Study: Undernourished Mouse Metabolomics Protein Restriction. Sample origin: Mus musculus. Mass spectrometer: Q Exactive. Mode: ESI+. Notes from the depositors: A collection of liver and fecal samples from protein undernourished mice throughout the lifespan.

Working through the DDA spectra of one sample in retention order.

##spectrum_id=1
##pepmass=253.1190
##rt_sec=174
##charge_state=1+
54.947[0.05]
60.045[0.61] C2H6NO+
70.094[0.06]
120.081[1.00] C8H10N+
121.055[0.06]
166.087[0.67] C9H12NO2+
204.957[0.08]
207.113[0.10] C11H15N2O2+
253.119[0.15] C12H17N2O4+ precursor
$$$$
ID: [M+H]+ of C12H16N2O4: Ser-phe, NC(CO)C(=O)NC(Cc1ccccc1)C(=O)O, or an isomer much like it. Class: Carboxylic acids and derivatives. Estimated probability 0.92.
Candidates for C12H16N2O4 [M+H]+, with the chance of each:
Ser-phe, NC(CO)C(=O)NC(Cc1ccccc1)C(=O)O (92%)
not listed (8%)

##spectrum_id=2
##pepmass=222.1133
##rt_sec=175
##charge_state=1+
58.066[0.42] C3H8N+
91.055[0.28] C7H7+
107.049[0.12] C7H7O+
118.042[0.07] C8H6O+•
119.050[0.33] C8H7O+
135.044[0.37] C8H7O2+
163.039[0.31] C9H7O3+
178.123[0.31] C11H16NO+
222.113[1.00] C12H16NO3+ precursor
$$$$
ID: Composition C12H16NO3+; not identified further. Estimated probability 1.00.

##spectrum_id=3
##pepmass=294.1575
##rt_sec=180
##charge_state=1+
52.996[0.05]
53.039[0.05] C4H5+
67.055[0.06] C5H7+
69.034[0.11] C4H5O+
79.054[0.33] C6H7+
83.061[0.21]
84.045[0.18]
85.029[0.73] C4H5O2+
97.029[0.14] C5H5O2+
97.065[1.00] C6H9O+
111.015[0.06]
120.081[0.28]
127.039[0.20] C6H7O3+
130.065[0.08]
145.050[0.26] C6H9O4+
166.087[0.15] C9H12NO2+
231.113[0.09]
241.292[0.06]
276.136[0.27]
277.118[0.07]
$$$$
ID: Composition C12H24NO7+; not identified further. Estimated probability 0.99.

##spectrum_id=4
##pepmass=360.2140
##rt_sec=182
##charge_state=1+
55.055[0.05] C4H7+
69.070[0.05] C5H9+
72.081[0.48] C4H10N+
84.045[0.04]
84.081[0.01]
86.097[1.00] C5H12N+
102.055[0.02]
102.091[0.02]
130.050[0.02]
148.061[0.13] C5H10NO4+
185.165[0.42] C10H21N2O+
213.160[0.44] C11H21N2O2+
228.983[0.01]
247.129[0.09] C10H19N2O5+
261.147[0.02]
289.885[0.01]
308.727[0.01]
360.209[0.03] C16H30N3O6+ precursor
$$$$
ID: C16H30N3O6+; most likely C16H29N3O6 as [M+H]+. No structure assigned. Class: Polypeptides. Estimated probability 0.99.
Candidates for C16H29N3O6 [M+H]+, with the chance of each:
Ile-Val-Glu, CCC(C)C(N)C(=O)NC(C(=O)NC(CCC(=O)O)C(=O)O)C(C)C (48%)
Leu-Val-Glu, CC(C)CC(N)C(=O)NC(C(=O)NC(CCC(=O)O)C(=O)O)C(C)C (6%)
Val-Ile-Glu, CCC(C)C(NC(=O)C(N)C(C)C)C(=O)NC(CCC(=O)O)C(=O)O (4%)
not listed (42%)

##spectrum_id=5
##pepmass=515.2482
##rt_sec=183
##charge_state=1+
70.065[1.00] C4H8N+
72.081[0.15] C4H10N+
127.087[0.09] C6H11N2O+
141.103[0.04]
155.082[0.13] C7H11N2O2+
186.124[0.09] C8H16N3O2+
205.083[0.03]
214.119[0.05] C9H16N3O3+
302.136[0.56] C12H20N3O6+
$$$$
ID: C21H35N6O9+; most likely C21H34N6O9 as [M+H]+. No structure assigned. Class: Carboxylic acids and derivatives. Estimated probability 1.00.
Candidates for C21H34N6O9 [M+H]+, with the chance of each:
CC(C)C(NC(=O)C(N)CC(N)=O)C(=O)N1CCCC1C(=O)NCC(=O)NC(CCC(=O)O)C(=O)O (in silico) (21%)
not listed (79%)

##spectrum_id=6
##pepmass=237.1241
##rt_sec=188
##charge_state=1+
55.055[0.03]
84.065[0.04]
86.096[0.06] C5H12N+
90.025[0.03]
120.081[1.00] C8H10N+
127.133[0.03]
166.087[0.79] C9H12NO2+
181.101[0.03]
191.118[0.07] C11H15N2O+
237.124[0.10] C12H17N2O3+ precursor
$$$$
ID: C12H17N2O3+; most likely C12H16N2O3 as [M+H]+. No structure assigned. Class: Carboxylic acids and derivatives. Estimated probability 0.99.
Candidates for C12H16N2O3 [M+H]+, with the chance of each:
Ala-phe, CC(N)C(=O)NC(Cc1ccccc1)C(=O)O (31%)
not listed (69%)

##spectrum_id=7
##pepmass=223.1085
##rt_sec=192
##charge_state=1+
103.055[0.02] C8H7+
107.049[0.01]
120.081[1.00] C8H10N+ phenylalanine immonium
131.050[0.01] C9H7O+
149.024[0.03]
149.060[0.01] C9H9O2+ from *C(Cc1ccccc1)C(=O)O
166.087[0.42] C9H12NO2+ from *NC(Cc1ccccc1)C(=O)O
177.103[0.16] C10H13N2O+
223.108[0.04] C11H15N2O3+ precursor
$$$$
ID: [M+H]+, C11H14N2O3, NCC(=O)NC(Cc1ccccc1)C(=O)O, Glycyl-L-phenylalanine [level 2] Isomers are not excluded.

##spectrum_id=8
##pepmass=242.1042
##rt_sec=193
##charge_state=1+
58.065[0.02]
79.054[0.04]
97.902[0.02]
107.049[0.64] C7H7O+
114.960[0.02]
136.062[1.00] C5H6N5+
236.851[0.02]
242.103[0.16] C12H12N5O+ precursor
$$$$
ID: C12H12N5O+; most likely C12H11N5O as [M+H]+. No structure assigned. Estimated probability 1.00.

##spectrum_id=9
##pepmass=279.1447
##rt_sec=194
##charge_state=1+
57.034[0.04]
57.070[0.06] C4H9+
61.029[0.09] C2H5O2+
69.034[0.13] C4H5O+
70.065[0.04]
71.049[0.04]
79.055[0.06] C6H7+
81.034[0.06] C5H5O+
81.070[0.73] C6H9+
85.029[0.84] C4H5O2+
97.029[0.11] C5H5O2+
99.081[0.75] C6H11O+
109.029[0.04] C6H5O2+
121.028[0.08] C7H5O2+
127.040[0.14] C6H7O3+
139.039[0.04]
145.050[0.21] C6H9O4+
149.024[1.00] C8H5O3+
163.060[0.05] C6H11O5+
173.051[0.09]
201.047[0.40]
219.057[0.59]
$$$$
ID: C12H23O7+; most likely C12H22O7 as [M+H]+. No structure assigned. Estimated probability 0.99.
Candidates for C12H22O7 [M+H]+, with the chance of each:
OCC1OC(OC2CCC(O)CC2)C(O)C(O)C1O (14%)
OCC1OC(OC2CCCCC2O)C(O)C(O)C1O (in silico) (9%)
not listed (77%)

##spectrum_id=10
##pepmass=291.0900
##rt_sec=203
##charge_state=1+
66.087[0.05]
72.922[0.05]
74.061[0.07] C3H8NO+
86.098[0.10]
107.050[0.10] C7H7O+
123.045[0.26]
135.046[0.80]
137.025[0.79]
137.035[0.13]
139.041[0.30]
147.046[0.06]
151.043[0.06]
163.041[1.00]
165.056[0.07]
181.067[0.09]
195.110[0.07]
245.083[0.14] C14H14ClN2+
273.078[0.17] C15H14ClN2O+
$$$$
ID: Formula C15H15ClN2O2 ([M+H]+), rings plus double bonds: 9. No structure assigned.

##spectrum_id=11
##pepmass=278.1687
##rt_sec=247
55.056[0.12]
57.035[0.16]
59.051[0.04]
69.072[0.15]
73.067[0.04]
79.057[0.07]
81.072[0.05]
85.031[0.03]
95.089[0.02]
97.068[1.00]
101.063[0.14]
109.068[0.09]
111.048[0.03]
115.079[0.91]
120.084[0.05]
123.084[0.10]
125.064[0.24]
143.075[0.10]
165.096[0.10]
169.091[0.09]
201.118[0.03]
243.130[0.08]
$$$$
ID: Unknown.

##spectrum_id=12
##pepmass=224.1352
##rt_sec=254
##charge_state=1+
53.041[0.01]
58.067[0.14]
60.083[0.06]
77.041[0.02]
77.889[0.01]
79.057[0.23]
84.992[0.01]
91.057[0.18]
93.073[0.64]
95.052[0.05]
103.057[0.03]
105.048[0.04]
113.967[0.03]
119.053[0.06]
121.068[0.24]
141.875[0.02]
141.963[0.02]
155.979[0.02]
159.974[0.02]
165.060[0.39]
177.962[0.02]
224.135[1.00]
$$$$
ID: No confident match or formula.

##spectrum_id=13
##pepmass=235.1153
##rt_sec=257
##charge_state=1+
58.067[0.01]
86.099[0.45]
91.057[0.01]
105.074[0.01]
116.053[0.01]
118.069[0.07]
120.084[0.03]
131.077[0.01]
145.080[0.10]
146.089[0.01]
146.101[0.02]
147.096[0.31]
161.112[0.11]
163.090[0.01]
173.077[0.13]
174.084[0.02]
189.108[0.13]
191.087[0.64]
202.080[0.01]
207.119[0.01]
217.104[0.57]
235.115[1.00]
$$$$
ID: Not annotated.

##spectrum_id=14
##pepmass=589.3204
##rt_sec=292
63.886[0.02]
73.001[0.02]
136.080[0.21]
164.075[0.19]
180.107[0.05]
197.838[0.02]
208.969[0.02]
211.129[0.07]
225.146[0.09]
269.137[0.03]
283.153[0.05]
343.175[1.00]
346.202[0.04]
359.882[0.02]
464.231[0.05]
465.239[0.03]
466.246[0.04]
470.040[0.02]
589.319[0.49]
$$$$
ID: Not annotated.

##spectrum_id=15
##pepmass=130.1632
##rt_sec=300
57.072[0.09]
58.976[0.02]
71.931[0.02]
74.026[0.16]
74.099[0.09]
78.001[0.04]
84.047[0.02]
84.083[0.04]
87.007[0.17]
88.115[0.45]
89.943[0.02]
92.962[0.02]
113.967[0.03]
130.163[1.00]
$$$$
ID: Unknown.

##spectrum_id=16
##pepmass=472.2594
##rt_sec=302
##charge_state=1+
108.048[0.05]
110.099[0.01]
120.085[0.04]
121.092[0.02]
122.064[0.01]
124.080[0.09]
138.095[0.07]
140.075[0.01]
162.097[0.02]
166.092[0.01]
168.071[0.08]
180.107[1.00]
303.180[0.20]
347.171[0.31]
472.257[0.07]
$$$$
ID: No annotation.

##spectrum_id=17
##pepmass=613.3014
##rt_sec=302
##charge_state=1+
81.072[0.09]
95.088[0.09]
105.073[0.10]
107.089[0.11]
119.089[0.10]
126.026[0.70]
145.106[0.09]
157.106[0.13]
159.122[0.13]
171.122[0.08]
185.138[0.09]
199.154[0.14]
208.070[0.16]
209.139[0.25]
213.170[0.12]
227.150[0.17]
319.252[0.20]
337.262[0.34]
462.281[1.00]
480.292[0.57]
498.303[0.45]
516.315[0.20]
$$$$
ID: No confident match or formula.

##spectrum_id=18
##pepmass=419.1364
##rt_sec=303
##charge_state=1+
57.072[0.22]
71.088[0.53]
85.104[0.26]
104.066[0.12]
105.074[0.19]
131.053[0.61]
132.062[0.51]
133.033[0.12]
133.064[0.31] C9H9O+
149.028[0.45]
160.056[0.22]
161.064[0.50]
162.069[0.31]
163.070[0.12]
192.084[0.42]
193.088[0.41] C9H10FN4+
194.090[0.18]
207.035[0.13]
368.096[0.55] C16H10F2N8O+•
369.098[1.00] C16H12FN7O3+•
401.127[0.15] C17H15F2N8O2+
419.135[0.35] C17H17F2N8O3+ precursor
$$$$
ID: Formula only (level 4): ion C17H17F2N8O3+; adduct uncertain.
